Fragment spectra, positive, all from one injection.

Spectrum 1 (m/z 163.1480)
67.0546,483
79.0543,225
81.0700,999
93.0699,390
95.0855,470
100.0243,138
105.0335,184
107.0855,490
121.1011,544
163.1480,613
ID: The ion is C12H19+. Estimated probability 1.00. Retention time: 6.7 min.
Annotated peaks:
67.0546 = C5H7+ (loss of C7H12)
79.0543 = C6H7+ (loss of C6H12)
81.0700 = C6H9+ (loss of C6H10)
93.0699 = C7H9+ (loss of C5H10)
95.0855 = C7H11+ (loss of C5H8)
107.0855 = C8H11+ (loss of C4H8)
121.1011 = C9H13+ (loss of C3H6)
163.1480 = precursor

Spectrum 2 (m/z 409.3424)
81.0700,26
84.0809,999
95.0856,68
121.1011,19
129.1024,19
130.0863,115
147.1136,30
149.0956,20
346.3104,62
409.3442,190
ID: C24H45N2O3+; most likely C24H44N2O3 as [M+H]+. No structure assigned. Likely class: Carboxylic acids and derivatives. Estimated probability 0.98. Retention time: 5.9 min.
Annotated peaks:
84.0809 = C5H10N+
95.0856 = C7H11+
130.0863 = C6H12NO2+
346.3104 = C23H40NO+ (loss of CH5NO2)
409.3442 = precursor

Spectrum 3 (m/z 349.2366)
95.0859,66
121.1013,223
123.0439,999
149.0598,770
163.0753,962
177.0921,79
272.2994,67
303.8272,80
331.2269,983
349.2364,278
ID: The ion is C21H33O4+. Estimated probability 1.00. Retention time: 6.0 min.
Annotated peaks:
95.0859 = C7H11+
121.1013 = C9H13+
123.0439 = C7H7O2+
149.0598 = C9H9O2+
163.0753 = C10H11O2+
331.2269 = C21H31O3+ (loss of H2O)
349.2364 = precursor

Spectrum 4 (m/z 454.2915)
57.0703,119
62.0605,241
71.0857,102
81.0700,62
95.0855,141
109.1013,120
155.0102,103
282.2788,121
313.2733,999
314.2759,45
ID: Fragments are those of a lysophosphatidylethanolamine. Mass fits LPE 16:0, C21H44NO7P, as [M+H]+. Retention time: 6.2 min.
Annotated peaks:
57.0703 = C4H9+
62.0605 = C2H8NO+
71.0857 = C5H11+
81.0700 = C6H9+
95.0855 = C7H11+
109.1013 = C8H13+
155.0102 = C3H8O5P+
282.2788 = C18H36NO+
313.2733 = C19H37O3+

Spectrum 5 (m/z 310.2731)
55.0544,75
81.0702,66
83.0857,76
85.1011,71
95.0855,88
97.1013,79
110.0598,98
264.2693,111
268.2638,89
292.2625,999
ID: The ion is C19H36NO2+. Estimated probability 1.00. Retention time: 7.0 min.
Annotated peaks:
55.0544 = C4H7+
81.0702 = C6H9+
83.0857 = C6H11+
85.1011 = C6H13+
95.0855 = C7H11+
97.1013 = C7H13+
110.0598 = C6H8NO+
264.2693 = C18H34N+ (loss of CH2O2)
268.2638 = C17H34NO+ (loss of C2H2O)
292.2625 = C19H34NO+ (loss of H2O)

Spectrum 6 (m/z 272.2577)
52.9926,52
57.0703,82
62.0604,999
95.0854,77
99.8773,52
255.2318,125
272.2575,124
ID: [M+H]+ of NAE 14:0, C16H33NO2 (rule-based lipid annotation). Retention time: 6.5 min.
Annotated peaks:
57.0703 = C4H9+
62.0604 = C2H8NO+
95.0854 = C7H11+
255.2318 = C16H31O2+ (loss of NH3)
272.2575 = precursor

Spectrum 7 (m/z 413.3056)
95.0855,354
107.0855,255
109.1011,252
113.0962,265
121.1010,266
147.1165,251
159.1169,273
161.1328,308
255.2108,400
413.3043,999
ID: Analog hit: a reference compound | CC(CCC(O)C(C)C(=O)O)C1CCC2C3C(O)CC4CC(O)CCC4(C)C3CCC12C | [M+H-2H2O]+ | delta -2.0157 | -H2. That gives C27H41O3+. The link is tentative. Retention time: 6.0 min.
Annotated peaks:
95.0855 = C7H11+
107.0855 = C8H11+
109.1011 = C8H13+
121.1010 = C9H13+
147.1165 = C11H15+
159.1169 = C12H15+
161.1328 = C12H17+
255.2108 = C19H27+
413.3043 = precursor

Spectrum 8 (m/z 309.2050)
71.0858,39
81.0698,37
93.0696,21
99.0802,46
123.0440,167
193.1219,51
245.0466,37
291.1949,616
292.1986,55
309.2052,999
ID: The ion is C18H29O4+. Estimated probability 0.95. Retention time: 5.6 min.
Annotated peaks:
71.0858 = C5H11+
81.0698 = C6H9+
99.0802 = C6H11O+
123.0440 = C7H7O2+
193.1219 = C12H17O2+
291.1949 = C18H27O3+ (loss of H2O)
309.2052 = precursor

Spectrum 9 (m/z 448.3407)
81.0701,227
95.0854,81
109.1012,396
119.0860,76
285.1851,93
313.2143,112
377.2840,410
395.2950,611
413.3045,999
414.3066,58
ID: C27H46NO4+; most likely C27H42O4 as [M+NH4]+. No structure assigned. Likely class: Steroids and steroid derivatives. Estimated probability 0.94. Retention time: 6.6 min.
Annotated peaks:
81.0701 = C6H9+
95.0854 = C7H11+
109.1012 = C8H13+
119.0860 = C9H11+
377.2840 = C27H37O+ (loss of H9NO3)
395.2950 = C27H39O2+ (loss of 2 H2O + NH3)
413.3045 = C27H41O3+ (loss of H2O + NH3)

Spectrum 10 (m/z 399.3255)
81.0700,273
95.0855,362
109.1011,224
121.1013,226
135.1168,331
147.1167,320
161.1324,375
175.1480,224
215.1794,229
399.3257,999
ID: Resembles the [M+H-2H2O]+ spectrum of ChenoDeoxyCholic acid (CC(CCC(=O)O)C1CCC2C3C(O)CC4CC(O)CCC4(C)C3CCC12C, m/z 357.2788); the precursor differs by +C3H6. Ion formula C27H43O2+. Retention time: 6.7 min.
Annotated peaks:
81.0700 = C6H9+
95.0855 = C7H11+
109.1011 = C8H13+
121.1013 = C9H13+
135.1168 = C10H15+
147.1167 = C11H15+
161.1324 = C12H17+
175.1480 = C13H19+
215.1794 = C16H23+
399.3257 = precursor

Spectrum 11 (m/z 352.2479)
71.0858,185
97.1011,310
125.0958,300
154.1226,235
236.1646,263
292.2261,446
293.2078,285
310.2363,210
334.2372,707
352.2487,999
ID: The ion is C20H34NO4+. Estimated probability 0.99. Retention time: 5.9 min.
Annotated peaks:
71.0858 = C5H11+
97.1011 = C7H13+
125.0958 = C8H13O+
154.1226 = C9H16NO+
236.1646 = C14H22NO2+
292.2261 = C18H30NO2+ (loss of C2H4O2)
310.2363 = C18H32NO3+ (loss of C2H2O)
334.2372 = C20H32NO3+ (loss of H2O)
352.2487 = precursor

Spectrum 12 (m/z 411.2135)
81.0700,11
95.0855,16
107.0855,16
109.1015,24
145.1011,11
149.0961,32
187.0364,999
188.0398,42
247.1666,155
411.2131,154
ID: C23H32NaO5+; most likely C23H32O5 as [M+Na]+. No structure assigned. Estimated probability 0.97. Retention time: 6.2 min.
Annotated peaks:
187.0364 = C9H8NaO3+
247.1666 = C14H24NaO2+
411.2131 = precursor

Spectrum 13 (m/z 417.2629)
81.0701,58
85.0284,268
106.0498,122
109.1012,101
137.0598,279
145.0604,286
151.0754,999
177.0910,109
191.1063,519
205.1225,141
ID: The ion is C25H37O5+. Estimated probability 0.97. Retention time: 5.9 min.
Annotated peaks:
81.0701 = C6H9+
85.0284 = C4H5O2+
109.1012 = C8H13+
137.0598 = C8H9O2+
151.0754 = C9H11O2+
177.0910 = C11H13O2+
191.1063 = C12H15O2+
205.1225 = C13H17O2+

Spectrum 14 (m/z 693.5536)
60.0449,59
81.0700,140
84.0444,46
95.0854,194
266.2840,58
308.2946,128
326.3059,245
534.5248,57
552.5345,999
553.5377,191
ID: C37H78N2O7P+; most likely C37H77N2O7P as [M+H]+. No structure assigned. Likely class: Organic phosphoric acids and derivatives. Estimated probability 0.96. Retention time: 7.7 min.
Annotated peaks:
60.0449 = C2H6NO+
81.0700 = C6H9+
84.0444 = C4H6NO+
95.0854 = C7H11+
266.2840 = C18H36N+
308.2946 = C20H38NO+
326.3059 = C20H40NO2+
534.5248 = C35H68NO2+
552.5345 = C35H70NO3+

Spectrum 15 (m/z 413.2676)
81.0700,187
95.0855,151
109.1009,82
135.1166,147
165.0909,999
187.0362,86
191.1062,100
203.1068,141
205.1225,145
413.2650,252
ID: Best ion formula, uncertain: C26H37O4+. Estimated probability 0.89. Retention time: 6.5 min.
Annotated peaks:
81.0700 = C6H9+
95.0855 = C7H11+
109.1009 = C8H13+
135.1166 = C10H15+
165.0909 = C10H13O2+
191.1062 = C12H15O2+
203.1068 = C13H15O2+
205.1225 = C13H17O2+
413.2650 = precursor

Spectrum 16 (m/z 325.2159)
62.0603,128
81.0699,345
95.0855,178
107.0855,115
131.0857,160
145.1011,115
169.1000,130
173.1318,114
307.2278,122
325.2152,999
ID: The ion is C22H29O2+. Estimated probability 0.95. Retention time: 6.0 min.
Annotated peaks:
81.0699 = C6H9+
95.0855 = C7H11+
107.0855 = C8H11+
131.0857 = C10H11+
145.1011 = C11H13+
173.1318 = C13H17+
325.2152 = precursor

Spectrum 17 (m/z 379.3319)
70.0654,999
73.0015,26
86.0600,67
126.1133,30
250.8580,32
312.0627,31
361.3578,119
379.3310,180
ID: The ion is C23H43N2O2+. Another ion of the same compound would help confirm this. Estimated probability 0.91. Retention time: 7.1 min.
Annotated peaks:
70.0654 = C4H8N+
86.0600 = C4H8NO+
379.3310 = precursor

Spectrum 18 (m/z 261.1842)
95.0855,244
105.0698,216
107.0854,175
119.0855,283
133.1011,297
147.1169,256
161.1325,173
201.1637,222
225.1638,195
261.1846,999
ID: The ion is C17H25O2+. Estimated probability 1.00. Retention time: 5.8 min.
Annotated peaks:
95.0855 = C7H11+
105.0698 = C8H9+
107.0854 = C8H11+
119.0855 = C9H11+
133.1011 = C10H13+
147.1169 = C11H15+
161.1325 = C12H17+
201.1637 = C15H21+ (loss of C2H4O2)
225.1638 = C17H21+ (loss of 2 H2O)
261.1846 = precursor

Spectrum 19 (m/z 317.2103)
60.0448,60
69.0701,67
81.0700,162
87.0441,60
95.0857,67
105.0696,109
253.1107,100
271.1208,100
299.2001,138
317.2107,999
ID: The ion is C20H29O3+. Estimated probability 1.00. Retention time: 5.7 min.
Annotated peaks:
69.0701 = C5H9+
81.0700 = C6H9+
87.0441 = C4H7O2+
95.0857 = C7H11+
105.0696 = C8H9+
299.2001 = C20H27O2+ (loss of H2O)
317.2107 = precursor
Possible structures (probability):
0.20 Prostaglandin J2, CCCCCC(O)C=CC1C(=O)C=CC1CC=CCCCC(=O)O as [M+H-H2O]+
0.08 Cafestol, CC12CCc3occc3C1CCC13CC(CCC12)C(O)(CO)C3 as [M+H]+
0.72 other

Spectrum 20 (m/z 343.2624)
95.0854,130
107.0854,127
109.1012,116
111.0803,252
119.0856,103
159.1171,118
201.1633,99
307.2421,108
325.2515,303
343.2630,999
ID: The ion is C23H35O2+. Estimated probability 1.00. Retention time: 5.5 min.
Annotated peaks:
95.0854 = C7H11+
107.0854 = C8H11+
109.1012 = C8H13+
111.0803 = C7H11O+
119.0856 = C9H11+
159.1171 = C12H15+
201.1633 = C15H21+
307.2421 = C23H31+ (loss of 2 H2O)
325.2515 = C23H33O+ (loss of H2O)
343.2630 = precursor

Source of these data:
Organism: Homo sapiens
Instrument: Q Exactive
Preparation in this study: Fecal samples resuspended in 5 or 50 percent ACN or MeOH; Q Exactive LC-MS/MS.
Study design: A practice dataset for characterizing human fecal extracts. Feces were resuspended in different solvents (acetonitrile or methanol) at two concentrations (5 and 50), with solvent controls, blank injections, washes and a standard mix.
Material: feces
Extract: 5% acetonitrile
Study: Fecal characterization test dataset
Keywords: feces
